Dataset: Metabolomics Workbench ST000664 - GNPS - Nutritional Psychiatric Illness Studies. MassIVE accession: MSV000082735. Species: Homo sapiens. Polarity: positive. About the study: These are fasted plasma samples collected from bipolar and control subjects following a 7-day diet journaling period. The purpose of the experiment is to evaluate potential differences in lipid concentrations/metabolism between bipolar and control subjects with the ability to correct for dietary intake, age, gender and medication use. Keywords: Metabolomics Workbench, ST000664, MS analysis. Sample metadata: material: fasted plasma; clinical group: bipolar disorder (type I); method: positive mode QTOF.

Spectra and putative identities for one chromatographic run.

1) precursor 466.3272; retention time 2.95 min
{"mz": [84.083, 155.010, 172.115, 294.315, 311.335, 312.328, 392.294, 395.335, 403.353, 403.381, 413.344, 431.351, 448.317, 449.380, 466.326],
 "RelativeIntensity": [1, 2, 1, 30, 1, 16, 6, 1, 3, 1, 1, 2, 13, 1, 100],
 "label": ["", "C3H8O5P+", "", "C20H40N+", "", "", "C20H43NO4P+ (C3H6O2 lost)", "", "", "", "", "", "", "", "precursor"]}
Call: C23H48NO6P, seen as [M+H]+: LPE O-18:1.

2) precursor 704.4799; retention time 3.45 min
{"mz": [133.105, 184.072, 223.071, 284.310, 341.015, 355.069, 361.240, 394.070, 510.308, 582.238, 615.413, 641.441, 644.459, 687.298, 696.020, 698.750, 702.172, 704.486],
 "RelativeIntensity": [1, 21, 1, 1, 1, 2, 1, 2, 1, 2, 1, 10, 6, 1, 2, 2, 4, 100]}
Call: No annotation.

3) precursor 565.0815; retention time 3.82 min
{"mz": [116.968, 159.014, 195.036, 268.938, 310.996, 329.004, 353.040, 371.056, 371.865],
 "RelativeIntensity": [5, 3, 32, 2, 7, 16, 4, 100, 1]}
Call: Not annotated.

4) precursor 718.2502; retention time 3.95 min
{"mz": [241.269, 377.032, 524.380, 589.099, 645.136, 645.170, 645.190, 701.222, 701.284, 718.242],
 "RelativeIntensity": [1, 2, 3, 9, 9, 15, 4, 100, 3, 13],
 "label": ["", "", "", "C16H26N2NaO20+", "", "C21H36NNaO20+•", "", "C24H42N2NaO20+ (NH3 lost)", "", ""]}
Call: Formula C24H45N3O20 ([M+Na]+), rings plus double bonds: 4. No structure assigned.

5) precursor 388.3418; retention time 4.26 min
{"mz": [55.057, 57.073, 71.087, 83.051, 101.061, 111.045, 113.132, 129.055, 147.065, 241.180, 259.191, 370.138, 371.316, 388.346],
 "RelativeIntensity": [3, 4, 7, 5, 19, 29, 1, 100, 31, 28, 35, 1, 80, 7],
 "label": ["", "", "", "", "C5H9O2+", "C6H7O2+", "", "C6H9O3+", "C6H11O4+", "", "C14H27O4+", "", "C22H43O4+ (NH3 lost)", "precursor"]}
Call: Composition C22H46NO4+; not identified further.

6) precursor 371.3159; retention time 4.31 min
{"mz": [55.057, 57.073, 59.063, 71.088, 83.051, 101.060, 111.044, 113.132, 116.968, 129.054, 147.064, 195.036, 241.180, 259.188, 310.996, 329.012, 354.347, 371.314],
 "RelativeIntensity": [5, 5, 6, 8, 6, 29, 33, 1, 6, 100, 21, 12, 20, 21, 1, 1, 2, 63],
 "label": ["", "", "", "", "", "C5H9O2+", "C6H7O2+", "", "", "C6H9O3+", "", "", "C14H25O3+ (*C(=O)CCCCC(=O)OCC(CC)CCCC)", "", "", "", "", "precursor"]}
Call: [M+H]+, C22H42O4, CCCCC(CC)COC(=O)CCCCC(=O)OCC(CC)CCCC, Di(2-ethylhexyl) adipate [level 2] Co-elutes with 5, which gives this ion as a fragment: possibly formed in the source.

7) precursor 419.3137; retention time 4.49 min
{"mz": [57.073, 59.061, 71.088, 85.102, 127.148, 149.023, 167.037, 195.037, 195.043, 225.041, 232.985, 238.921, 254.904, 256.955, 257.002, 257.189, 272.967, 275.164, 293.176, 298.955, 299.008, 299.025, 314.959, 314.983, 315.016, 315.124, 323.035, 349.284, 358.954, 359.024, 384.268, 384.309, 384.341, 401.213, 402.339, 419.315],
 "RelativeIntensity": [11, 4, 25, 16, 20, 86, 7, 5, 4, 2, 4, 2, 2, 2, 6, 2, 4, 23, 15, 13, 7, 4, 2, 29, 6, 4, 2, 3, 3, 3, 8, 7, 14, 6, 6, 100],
 "label": ["", "", "", "C6H13+", "C9H19+", "C8H5O3+", "", "", "", "", "", "", "", "", "", "", "", "C17H23O3+", "C17H25O4+", "", "", "", "", "", "", "", "", "", "", "", "", "", "", "", "", "precursor"]}
Call: Likely formula C26H42O4 ([M+H]+, ion C26H43O4+).
Chance of each structure for C26H42O4 [M+H]+: Diisononyl phthalate, CC(C)CCCCCCOC(=O)c1ccccc1C(=O)OCCCCCCC(C)C (0.12) | Bis(3,5,5-trimethylhexyl) phthalate, CC(CCOC(=O)c1ccccc1C(=O)OCCC(C)CC(C)(C)C)CC(C)(C)C (0.09) | bis(4,5,5-trimethylhexyl) benzene-1,2-dicarboxylate, CC(CCCOC(=O)c1ccccc1C(=O)OCCCC(C)C(C)(C)C)C(C)(C)C (0.05) | bis(3,4,4-trimethylhexyl) benzene-1,2-dicarboxylate, CCC(C)(C)C(C)CCOC(=O)c1ccccc1C(=O)OCCC(C)C(C)(C)CC (0.04) | bis(4,6-dimethylheptyl) benzene-1,2-dicarboxylate, CC(C)CC(C)CCCOC(=O)c1ccccc1C(=O)OCCCC(C)CC(C)C (0.03) | something else (0.67)

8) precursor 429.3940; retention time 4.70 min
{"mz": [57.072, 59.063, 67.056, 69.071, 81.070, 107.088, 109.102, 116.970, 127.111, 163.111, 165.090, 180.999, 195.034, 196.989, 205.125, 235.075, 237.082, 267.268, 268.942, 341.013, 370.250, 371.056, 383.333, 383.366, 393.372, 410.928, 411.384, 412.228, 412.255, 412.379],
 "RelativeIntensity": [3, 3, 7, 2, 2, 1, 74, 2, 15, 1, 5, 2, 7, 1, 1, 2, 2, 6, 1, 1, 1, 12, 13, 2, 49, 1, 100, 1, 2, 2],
 "label": ["", "", "", "", "", "", "C8H13+", "", "C8H15O+", "", "", "", "", "", "", "", "", "C18H35O+", "", "", "", "", "", "", "C26H49O2+ (2 H2O lost)", "", "C26H51O3+ (H2O lost)", "", "", ""]}
Call: Likely formula C26H52O4 ([M+H]+, ion C26H53O4+). Likely class: Fatty Acyls.

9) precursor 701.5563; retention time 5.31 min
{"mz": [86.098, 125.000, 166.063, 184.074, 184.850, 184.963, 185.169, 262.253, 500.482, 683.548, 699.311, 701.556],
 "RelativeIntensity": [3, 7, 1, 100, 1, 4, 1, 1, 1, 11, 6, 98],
 "label": ["", "C2H6O4P+", "", "C5H15NO4P+", "", "", "", "", "", "C39H76N2O5P+ (H2O lost)", "", "precursor"]}
Call: sphingomyelin; SM 34:2;O2; C39H77N2O6P; [M+H]+.

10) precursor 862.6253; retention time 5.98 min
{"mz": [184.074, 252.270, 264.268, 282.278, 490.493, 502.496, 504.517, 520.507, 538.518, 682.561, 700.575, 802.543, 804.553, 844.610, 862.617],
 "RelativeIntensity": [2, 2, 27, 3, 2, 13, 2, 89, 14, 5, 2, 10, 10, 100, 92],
 "label": ["", "", "C18H34N+", "", "", "", "", "C34H66NO2+", "C34H68NO3+", "C40H76NO7+", "", "", "C42H78NO13+ (C4H10 lost)", "", "precursor"]}
Call: Level 4: C46H87NO13 | [M+H]+.

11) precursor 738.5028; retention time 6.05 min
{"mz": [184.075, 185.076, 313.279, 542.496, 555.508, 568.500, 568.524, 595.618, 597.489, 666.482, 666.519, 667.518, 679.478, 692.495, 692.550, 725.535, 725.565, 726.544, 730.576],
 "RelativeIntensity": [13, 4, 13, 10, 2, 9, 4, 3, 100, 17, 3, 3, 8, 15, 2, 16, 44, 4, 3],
 "label": ["", "", "C22H35N+•", "C36H64NO2+", "", "", "", "", "C39H65O4+", "", "", "", "", "", "", "", "", "", ""]}
Call: Level 4: C41H73NO8P+.

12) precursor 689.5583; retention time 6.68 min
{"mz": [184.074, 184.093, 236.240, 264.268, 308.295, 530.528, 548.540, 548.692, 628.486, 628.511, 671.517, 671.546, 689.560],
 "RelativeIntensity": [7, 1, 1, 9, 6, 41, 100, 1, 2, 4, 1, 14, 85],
 "label": ["C5H15NO4P+", "", "", "C18H34N+", "C20H38NO+", "C36H68NO+", "C36H70NO2+", "", "", "", "", "C38H76N2O5P+ (H2O lost)", "precursor"]}
Call: Composition C38H78N2O6P+; not identified further.

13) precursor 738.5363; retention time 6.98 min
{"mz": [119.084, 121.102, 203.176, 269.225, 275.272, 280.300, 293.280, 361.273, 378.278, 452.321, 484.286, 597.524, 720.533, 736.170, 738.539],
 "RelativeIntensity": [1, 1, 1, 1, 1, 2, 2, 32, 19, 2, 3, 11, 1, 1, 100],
 "label": ["", "", "", "C20H29+", "", "C19H38N+", "", "C23H37O3+", "", "", "", "C40H69O3+", "C42H75NO6P+ (H2O lost)", "", "precursor"]}
Call: Tentative: PE O-37:5 (C42H76NO7P, [M+H]+).

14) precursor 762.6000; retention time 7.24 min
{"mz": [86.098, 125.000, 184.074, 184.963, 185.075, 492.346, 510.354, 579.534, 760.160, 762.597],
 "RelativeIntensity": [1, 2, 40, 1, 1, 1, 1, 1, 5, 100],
 "label": ["", "C2H6O4P+", "C5H15NO4P+", "", "", "", "", "", "", "precursor"]}
Call: Lipid: PC 34:0 (C42H84NO8P, [M+H]+).

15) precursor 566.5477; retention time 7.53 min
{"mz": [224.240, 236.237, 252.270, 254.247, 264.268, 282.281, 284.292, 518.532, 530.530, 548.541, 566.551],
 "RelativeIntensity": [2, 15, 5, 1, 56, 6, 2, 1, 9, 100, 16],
 "label": ["", "C16H30N+", "C17H34N+", "", "C18H34N+", "C18H36NO+", "", "", "C36H68NO+ (2 H2O lost)", "C36H70NO2+ (H2O lost)", "precursor"]}
Call: Lipid: Cer 18:1;O2/18:0 (C36H71NO3, [M+H]+). Double-bond positions are not determined.

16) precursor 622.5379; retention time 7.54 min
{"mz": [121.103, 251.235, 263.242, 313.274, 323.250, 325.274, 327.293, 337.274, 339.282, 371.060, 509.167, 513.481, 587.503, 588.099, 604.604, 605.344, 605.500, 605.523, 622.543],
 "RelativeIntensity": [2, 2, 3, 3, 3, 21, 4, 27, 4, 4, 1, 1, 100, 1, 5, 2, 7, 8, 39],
 "label": ["", "", "", "", "", "C20H37O3+", "", "C21H37O3+", "", "", "", "", "C38H67O4+ (H2O + NH3 lost)", "", "", "", "", "", "precursor"]}
Call: [M+NH4]+ of DG 17:1_18:2, C38H68O5 (rule-based lipid annotation).

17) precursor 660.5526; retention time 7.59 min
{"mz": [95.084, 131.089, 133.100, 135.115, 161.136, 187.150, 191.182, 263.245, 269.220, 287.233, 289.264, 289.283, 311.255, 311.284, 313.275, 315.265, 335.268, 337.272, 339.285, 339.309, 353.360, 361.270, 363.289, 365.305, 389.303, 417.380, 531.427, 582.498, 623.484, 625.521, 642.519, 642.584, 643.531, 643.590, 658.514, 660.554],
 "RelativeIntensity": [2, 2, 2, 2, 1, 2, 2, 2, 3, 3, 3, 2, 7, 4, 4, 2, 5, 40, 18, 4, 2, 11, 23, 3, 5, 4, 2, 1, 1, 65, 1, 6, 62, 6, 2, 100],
 "label": ["", "", "", "", "", "", "", "", "", "", "", "", "", "", "C19H37O3+", "", "", "", "", "", "", "", "C23H39O3+", "C23H41O3+", "C25H41O3+", "", "", "", "", "C41H69O4+ (H2O + NH3 lost)", "", "", "C41H71O5+ (NH3 lost)", "", "", "precursor"]}
Call: [M+NH4]+ of DG 18:2_20:3, C41H70O5 (rule-based lipid annotation).

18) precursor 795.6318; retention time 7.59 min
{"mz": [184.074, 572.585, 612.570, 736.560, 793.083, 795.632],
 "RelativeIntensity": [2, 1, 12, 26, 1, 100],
 "label": ["", "", "", "C41H80NNaO6P+ (C3H9N lost)", "", "precursor"]}
Call: Likely formula C44H89N2O6P ([M+Na]+, ion C44H89N2NaO6P+).
